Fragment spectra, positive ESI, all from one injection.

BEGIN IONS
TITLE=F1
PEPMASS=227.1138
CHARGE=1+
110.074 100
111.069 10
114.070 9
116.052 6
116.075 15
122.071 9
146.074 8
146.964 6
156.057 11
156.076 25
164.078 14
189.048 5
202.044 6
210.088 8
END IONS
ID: Ion C9H15N4O3+, likely [M+H]+ of C9H14N4O3; structure open. Eluted at 1.5 min.
Ranked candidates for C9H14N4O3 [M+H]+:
- Carnosine, NCCC(=O)NC(Cc1cnc[nH]1)C(=O)O, p=13%
- other, p=87%
Peaks:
- 122.071 = C6H8N3+
- 156.057 = C9H6N3+ (loss of H9NO3)
- 156.076 = C6H10N3O2+ (loss of C3H5NO)
- 210.088 = C9H12N3O3+ (loss of NH3)

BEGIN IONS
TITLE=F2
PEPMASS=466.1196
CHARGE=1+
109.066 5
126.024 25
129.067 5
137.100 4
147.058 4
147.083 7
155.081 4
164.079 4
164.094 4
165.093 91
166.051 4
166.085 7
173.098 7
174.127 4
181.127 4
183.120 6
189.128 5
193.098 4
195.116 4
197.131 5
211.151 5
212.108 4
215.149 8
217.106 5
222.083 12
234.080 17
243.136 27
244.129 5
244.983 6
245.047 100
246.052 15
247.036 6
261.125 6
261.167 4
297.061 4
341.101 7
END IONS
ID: Ion C18H28NO9S2+, likely [M+H]+ of C18H27NO9S2; structure open. Eluted at 3.2 min.
Ranked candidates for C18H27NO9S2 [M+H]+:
- Cc1c(C)c2c(c(C)c1OS(=O)(=O)O)CCC(C)(CCC(=O)NCCS(=O)(=O)O)O2 (in silico), p=22%
- other, p=78%
Peaks:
- 109.066 = C7H9O+
- 126.024 = C2H8NO3S+
- 147.083 = C7H15OS+
- 164.094 = C6H14NO4+
- 166.051 = C8H8NO3+
- 166.085 = C9H12NO2+
- 173.098 = C12H13O+
- 183.120 = C11H19S+
- 189.128 = C13H17O+
- 195.116 = C15H15+
- 197.131 = C15H17+
- 215.149 = C12H23OS+
- 234.080 = C9H16NO4S+
- 243.136 = C16H19O2+

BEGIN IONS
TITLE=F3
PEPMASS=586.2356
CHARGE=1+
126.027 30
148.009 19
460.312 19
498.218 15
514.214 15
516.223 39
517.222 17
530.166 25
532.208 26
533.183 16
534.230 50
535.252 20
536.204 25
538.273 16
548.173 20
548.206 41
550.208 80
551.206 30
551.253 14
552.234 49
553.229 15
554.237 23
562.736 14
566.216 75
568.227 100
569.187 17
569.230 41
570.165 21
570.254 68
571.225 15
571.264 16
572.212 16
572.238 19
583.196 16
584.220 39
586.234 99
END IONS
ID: Ion C34H29FN7O2+; neutral C34H28FN7O2, RDBE 24; structure open. Eluted at 3.5 min.
Peaks:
- 514.214 = C31H25FN7+ (loss of C3H4O2)
- 516.223 = C32H27FN5O+ (loss of C2H2N2O)
- 554.237 = C33H28N7O2+ (loss of CHF)
- 568.227 = C34H27FN7O+ (loss of H2O)
- 586.234 = precursor

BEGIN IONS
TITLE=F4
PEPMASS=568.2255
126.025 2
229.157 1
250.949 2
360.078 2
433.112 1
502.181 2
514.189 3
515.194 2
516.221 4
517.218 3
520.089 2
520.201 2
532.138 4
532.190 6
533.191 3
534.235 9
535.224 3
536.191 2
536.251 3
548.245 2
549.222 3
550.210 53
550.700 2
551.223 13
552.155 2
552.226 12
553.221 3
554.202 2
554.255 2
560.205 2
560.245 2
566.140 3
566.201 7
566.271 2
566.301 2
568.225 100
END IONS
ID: Unknown. Eluted at 3.5 min.

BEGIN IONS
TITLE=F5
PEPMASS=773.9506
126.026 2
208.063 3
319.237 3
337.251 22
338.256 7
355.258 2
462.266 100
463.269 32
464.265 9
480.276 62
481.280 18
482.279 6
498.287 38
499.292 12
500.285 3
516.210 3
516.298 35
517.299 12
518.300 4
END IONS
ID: Unknown. Eluted at 3.9 min.

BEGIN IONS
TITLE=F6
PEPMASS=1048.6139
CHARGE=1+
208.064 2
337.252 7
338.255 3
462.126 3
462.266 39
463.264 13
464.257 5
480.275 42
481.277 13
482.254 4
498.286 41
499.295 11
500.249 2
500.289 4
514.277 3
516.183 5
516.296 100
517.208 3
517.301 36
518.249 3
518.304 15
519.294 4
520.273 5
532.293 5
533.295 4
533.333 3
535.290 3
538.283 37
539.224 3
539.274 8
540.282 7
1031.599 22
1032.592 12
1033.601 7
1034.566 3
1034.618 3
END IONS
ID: Ion formula C52H94N3O14S2+; adduct and structure open. This ion alone may not settle the call. Eluted at 4.2 min.
Peaks:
- 1031.599 = C52H91N2O14S2+ (loss of NH3)
- 1032.592 = C51H90N3O14S2+ (loss of CH4)

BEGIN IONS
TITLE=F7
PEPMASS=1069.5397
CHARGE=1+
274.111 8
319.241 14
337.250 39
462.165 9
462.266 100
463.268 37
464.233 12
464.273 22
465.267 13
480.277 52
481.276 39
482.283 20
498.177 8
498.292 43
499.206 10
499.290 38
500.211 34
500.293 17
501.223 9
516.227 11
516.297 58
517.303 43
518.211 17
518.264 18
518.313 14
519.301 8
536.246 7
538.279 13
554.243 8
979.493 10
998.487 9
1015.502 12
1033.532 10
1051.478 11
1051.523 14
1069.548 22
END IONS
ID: Ion formula C52H90KN2O14S2+; adduct and structure open. This ion alone may not settle the call. Eluted at 4.2 min.
Peaks:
- 1015.502 = C48H84KN2O14S2+ (loss of C4H6)
- 1033.532 = C52H86KN2O12S2+ (loss of 2 H2O)
- 1069.548 = precursor

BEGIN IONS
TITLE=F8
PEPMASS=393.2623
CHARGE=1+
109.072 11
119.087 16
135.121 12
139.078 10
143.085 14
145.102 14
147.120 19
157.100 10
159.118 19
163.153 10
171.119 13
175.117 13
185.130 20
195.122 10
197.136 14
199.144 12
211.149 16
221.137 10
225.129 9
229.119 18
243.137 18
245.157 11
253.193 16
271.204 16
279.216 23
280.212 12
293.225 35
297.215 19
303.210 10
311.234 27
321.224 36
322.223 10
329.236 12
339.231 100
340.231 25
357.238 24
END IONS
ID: Ion formula C23H37O5+; adduct and structure open. Likely class: Steroids and steroid derivatives. Eluted at 4.4 min.
Ranked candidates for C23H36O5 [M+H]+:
- 20,22-dihydrodigoxigenin, CC12CCC(O)CC1CCC1C2CC(O)C2(C)C(C3COC(=O)C3)CCC12O, p=15%
- CC(CCC(=O)O)C1CCC2C3CCC4CC(O)CCC4(C)C3C(=O)C(O)C12, p=10%
- CC(CCC(=O)O)C1CCC2C3C(O)C=C4CC(O)CCC4C3CC(O)C12C, p=6%
- other, p=69%
Peaks:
- 119.087 = C9H11+
- 143.085 = C11H11+
- 145.102 = C11H13+
- 159.118 = C12H15+
- 171.119 = C13H15+
- 195.122 = C8H19O5+
- 211.149 = C16H19+
- 245.157 = C16H21O2+
- 271.204 = C19H27O+
- 279.216 = C14H31O5+
- 293.225 = C22H29+
- 303.210 = C23H27+ (loss of H10O5)
- 321.224 = C23H29O+ (loss of H8O4)
- 329.236 = C18H33O5+ (loss of C5H4)
- 339.231 = C23H31O2+ (loss of 3 H2O)

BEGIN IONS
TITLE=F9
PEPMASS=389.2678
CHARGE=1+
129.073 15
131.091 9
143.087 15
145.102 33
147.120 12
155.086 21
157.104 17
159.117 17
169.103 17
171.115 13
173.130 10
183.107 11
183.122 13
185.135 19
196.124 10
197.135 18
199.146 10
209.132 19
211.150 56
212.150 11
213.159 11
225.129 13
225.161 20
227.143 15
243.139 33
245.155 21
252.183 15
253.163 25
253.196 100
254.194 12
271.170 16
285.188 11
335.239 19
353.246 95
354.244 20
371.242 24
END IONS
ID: Ion formula C24H37O4+; adduct and structure open. Likely class: Steroids and steroid derivatives. Eluted at 4.5 min.
Peaks:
- 143.087 = C11H11+
- 145.102 = C11H13+
- 155.086 = C12H11+
- 159.117 = C12H15+
- 169.103 = C13H13+
- 185.135 = C14H17+
- 197.135 = C15H17+
- 209.132 = C16H17+
- 211.150 = C16H19+
- 227.143 = C16H19O+
- 243.139 = C16H19O2+
- 245.155 = C16H21O2+
- 253.196 = C19H25+
- 271.170 = C18H23O2+
- 285.188 = C19H25O2+
- 335.239 = C24H31O+ (loss of 3 H2O)
- 353.246 = C24H33O2+ (loss of 2 H2O)

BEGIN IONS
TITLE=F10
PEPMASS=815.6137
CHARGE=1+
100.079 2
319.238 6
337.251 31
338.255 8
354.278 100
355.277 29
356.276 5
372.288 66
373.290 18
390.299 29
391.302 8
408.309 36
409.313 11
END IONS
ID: Ion formula C48H83N2O8+; adduct and structure open. Eluted at 4.6 min.
Ranked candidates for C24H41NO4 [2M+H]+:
- CC(CCC(N)=O)C1CCC2C3C(O)CC4CC(O)CCC4(C)C3CC(O)C12C, p=30%
- other, p=70%
Peaks:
- 319.238 = C19H31N2O2+
- 355.277 = C23H35N2O+

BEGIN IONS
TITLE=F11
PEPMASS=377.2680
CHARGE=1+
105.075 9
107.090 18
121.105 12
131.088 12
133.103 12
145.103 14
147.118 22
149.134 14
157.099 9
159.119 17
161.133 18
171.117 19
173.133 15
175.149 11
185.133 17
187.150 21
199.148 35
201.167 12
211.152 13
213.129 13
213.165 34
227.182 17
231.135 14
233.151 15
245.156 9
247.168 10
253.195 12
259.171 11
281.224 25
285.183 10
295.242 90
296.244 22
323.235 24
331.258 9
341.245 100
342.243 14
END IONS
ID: Ion formula C23H37O4+; adduct and structure open. Likely class: Steroids and steroid derivatives. Eluted at 4.6 min.
Peaks:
- 131.088 = C10H11+
- 133.103 = C10H13+
- 145.103 = C11H13+
- 147.118 = C11H15+
- 149.134 = C11H17+
- 159.119 = C12H15+
- 161.133 = C12H17+
- 171.117 = C13H15+
- 173.133 = C13H17+
- 175.149 = C13H19+
- 185.133 = C14H17+
- 187.150 = C14H19+
- 199.148 = C15H19+
- 213.165 = C16H21+
- 227.182 = C17H23+
- 245.156 = C16H21O2+
- 247.168 = C16H23O2+
- 259.171 = C17H23O2+
- 295.242 = C22H31+ (loss of CH6O4)
- 323.235 = C23H31O+ (loss of 3 H2O)
- 341.245 = C23H33O2+ (loss of 2 H2O)

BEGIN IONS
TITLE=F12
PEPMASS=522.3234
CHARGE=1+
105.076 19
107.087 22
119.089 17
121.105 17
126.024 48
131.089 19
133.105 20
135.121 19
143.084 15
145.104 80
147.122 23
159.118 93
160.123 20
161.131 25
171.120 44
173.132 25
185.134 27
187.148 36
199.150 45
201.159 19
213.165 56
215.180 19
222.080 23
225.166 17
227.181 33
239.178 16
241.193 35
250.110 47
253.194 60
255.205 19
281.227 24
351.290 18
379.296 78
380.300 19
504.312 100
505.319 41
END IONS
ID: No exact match. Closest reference: Anhydroscymnol, CC(CCC1OCC1CO)C1CCC2C3C(O)CC4CC(O)CCC4(C)C3CC(O)C12C ([M+H-2H2O]+ 415.3207), shifted by +107.0041 (+C2H5NO2S). That gives C29H48NO5S+. The link is tentative. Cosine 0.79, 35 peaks. Eluted at 4.9 min.
Peaks:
- 107.087 = C8H11+
- 119.089 = C6H15S+
- 131.089 = C7H15S+
- 133.105 = C7H17S+
- 145.104 = C8H17S+
- 147.122 = C8H19S+
- 159.118 = C12H15+
- 161.131 = C12H17+
- 171.120 = C10H19S+
- 173.132 = C13H17+
- 187.148 = C14H19+
- 213.165 = C16H21+
- 215.180 = C16H23+
- 239.178 = C18H23+
- 253.194 = C19H25+
- 281.227 = C21H29+
- 504.312 = C29H46NO4S+ (loss of H2O)

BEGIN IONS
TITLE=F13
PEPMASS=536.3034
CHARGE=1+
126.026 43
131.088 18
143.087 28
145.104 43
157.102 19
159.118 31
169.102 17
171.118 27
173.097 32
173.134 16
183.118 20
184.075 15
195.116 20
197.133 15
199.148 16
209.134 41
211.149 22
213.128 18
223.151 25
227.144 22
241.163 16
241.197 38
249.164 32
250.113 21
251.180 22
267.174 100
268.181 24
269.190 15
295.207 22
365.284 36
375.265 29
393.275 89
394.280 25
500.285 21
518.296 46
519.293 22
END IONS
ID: Ion formula C29H46NO6S+; adduct and structure open. Likely class: Steroids and steroid derivatives. Eluted at 5.0 min.
Peaks:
- 131.088 = C7H15S+
- 143.087 = C11H11+
- 145.104 = C8H17S+
- 157.102 = C12H13+
- 159.118 = C12H15+
- 169.102 = C13H13+
- 171.118 = C13H15+
- 173.097 = C12H13O+
- 173.134 = C13H17+
- 183.118 = C14H15+
- 184.075 = C12H10NO+
- 195.116 = C15H15+
- 197.133 = C15H17+
- 199.148 = C15H19+
- 209.134 = C16H17+
- 211.149 = C16H19+
- 213.128 = C15H17O+
- 227.144 = C16H19O+
- 241.163 = C14H25OS+
- 249.164 = C19H21+
- 250.113 = C10H20NO4S+
- 251.180 = C19H23+
- 267.174 = C19H23O+
- 269.190 = C19H25O+
- 365.284 = C26H37O+
- 500.285 = C29H42NO4S+ (loss of 2 H2O)
- 518.296 = C29H44NO5S+ (loss of H2O)

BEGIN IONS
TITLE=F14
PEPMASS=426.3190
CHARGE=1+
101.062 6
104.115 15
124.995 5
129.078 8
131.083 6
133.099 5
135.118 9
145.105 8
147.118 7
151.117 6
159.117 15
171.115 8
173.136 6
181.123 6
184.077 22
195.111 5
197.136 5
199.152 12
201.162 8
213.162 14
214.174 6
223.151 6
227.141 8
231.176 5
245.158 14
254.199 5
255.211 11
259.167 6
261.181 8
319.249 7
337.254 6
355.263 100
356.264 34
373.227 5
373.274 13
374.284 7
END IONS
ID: Ion formula C24H44NO5+; adduct and structure open. Likely class: Steroids and steroid derivatives. Eluted at 5.0 min.
Peaks:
- 135.118 = C10H15+
- 147.118 = C11H15+
- 159.117 = C12H15+
- 181.123 = C11H17O2+
- 184.077 = C12H10NO+
- 213.162 = C16H21+
- 223.151 = C17H19+
- 231.176 = C16H23O+
- 319.249 = C17H35O5+
- 337.254 = C24H33O+ (loss of H11NO4)
- 355.263 = C24H35O2+ (loss of H9NO3)
- 373.274 = C24H37O3+ (loss of 2 H2O + NH3)

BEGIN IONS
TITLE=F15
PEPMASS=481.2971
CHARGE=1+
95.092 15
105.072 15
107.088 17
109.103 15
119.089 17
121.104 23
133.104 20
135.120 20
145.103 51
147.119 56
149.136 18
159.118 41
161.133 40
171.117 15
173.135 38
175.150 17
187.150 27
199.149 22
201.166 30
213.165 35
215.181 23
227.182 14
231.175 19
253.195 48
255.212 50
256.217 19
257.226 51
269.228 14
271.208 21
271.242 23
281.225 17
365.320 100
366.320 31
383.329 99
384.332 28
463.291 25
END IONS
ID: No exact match. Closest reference: a known compound, CC(CCC(CCO)OS(=O)(=O)O)C1CCC2C3C(O)CC4CC(O)CCC4(C)C3CC(O)C12C ([M+H-2H2O]+ 483.2775), shifted by -1.9793 (+CH2 -O). Ion formula C27H45O5S+. The scaffold is a hypothesis. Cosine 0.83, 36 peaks. Eluted at 5.3 min.
Peaks:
- 119.089 = C6H15S+
- 133.104 = C7H17S+
- 159.118 = C12H15+
- 161.133 = C12H17+
- 171.117 = C13H15+
- 187.150 = C14H19+
- 199.149 = C15H19+
- 213.165 = C16H21+
- 231.175 = C16H23O+
- 253.195 = C19H25+
- 255.212 = C19H27+
- 257.226 = C19H29+
- 271.242 = C20H31+
- 281.225 = C21H29+
- 383.329 = C27H43O+ (loss of H2O4S)

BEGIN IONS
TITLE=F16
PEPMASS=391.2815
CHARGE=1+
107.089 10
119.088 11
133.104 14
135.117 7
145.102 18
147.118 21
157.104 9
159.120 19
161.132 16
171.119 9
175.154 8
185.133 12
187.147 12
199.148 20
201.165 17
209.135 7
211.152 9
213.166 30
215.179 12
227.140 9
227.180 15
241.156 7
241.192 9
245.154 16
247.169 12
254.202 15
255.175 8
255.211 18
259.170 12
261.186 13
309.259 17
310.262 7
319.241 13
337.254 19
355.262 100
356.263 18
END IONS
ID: cholic acid, C24H40O5, [M+H-H2O]+, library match (level 2). SMILES C12C(O)CC3CC(O)CCC3(C)C1CC(O)C1(C)C(C(C)CCC(=O)O)CCC21 The isomer Cygnocholic acid (CC(CCC(=O)O)C1CC(O)C2C3C(O)CC4CC(O)CCC4(C)C3CCC12C) fits about as well. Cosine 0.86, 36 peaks. Eluted at 5.4 min.
Peaks:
- 135.117 = C10H15+
- 145.102 = C11H13+
- 147.118 = C11H15+
- 161.132 = C12H17+
- 171.119 = C13H15+
- 185.133 = C14H17+
- 187.147 = C14H19+
- 199.148 = C15H19+
- 201.165 = C15H21+
- 213.166 = C16H21+
- 215.179 = C16H23+
- 227.180 = C17H23+
- 245.154 = C16H21O2+
- 247.169 = C16H23O2+
- 255.211 = C19H27+
- 259.170 = C17H23O2+
- 261.186 = C17H25O2+
- 309.259 = C23H33+ (loss of CH6O4)
- 319.241 = C24H31+ (loss of H8O4)
- 337.254 = C24H33O+ (loss of 3 H2O)
- 355.262 = C24H35O2+ (loss of 2 H2O)

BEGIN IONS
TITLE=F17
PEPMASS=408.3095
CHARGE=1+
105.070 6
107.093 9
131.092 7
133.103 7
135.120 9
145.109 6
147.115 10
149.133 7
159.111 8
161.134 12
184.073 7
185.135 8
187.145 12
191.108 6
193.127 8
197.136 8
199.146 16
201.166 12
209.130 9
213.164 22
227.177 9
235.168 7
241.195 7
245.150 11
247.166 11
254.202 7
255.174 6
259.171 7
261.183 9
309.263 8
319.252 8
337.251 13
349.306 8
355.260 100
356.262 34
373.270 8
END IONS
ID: Ion formula C24H42NO4+; adduct and structure open. Eluted at 5.5 min.
Peaks:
- 105.070 = C8H9+
- 133.103 = C10H13+
- 149.133 = C11H17+
- 161.134 = C12H17+
- 191.108 = C12H15O2+
- 201.166 = C15H21+
- 213.164 = C16H21+
- 235.168 = C15H23O2+
- 261.183 = C17H25O2+
- 337.251 = C24H33O+ (loss of H9NO3)
- 355.260 = C24H35O2+ (loss of 2 H2O + NH3)

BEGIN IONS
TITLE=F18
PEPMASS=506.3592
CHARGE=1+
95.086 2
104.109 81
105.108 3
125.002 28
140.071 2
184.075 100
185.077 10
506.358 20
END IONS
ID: [M+H]+ of LPC O-18:2, C26H52NO6P. Eluted at 5.9 min.

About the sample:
Source given for the study: animalia
MS platform: maXis
Preparation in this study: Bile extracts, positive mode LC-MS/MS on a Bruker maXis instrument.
Material: bile
Method: positive mode LC-MS/MS, maXis
Data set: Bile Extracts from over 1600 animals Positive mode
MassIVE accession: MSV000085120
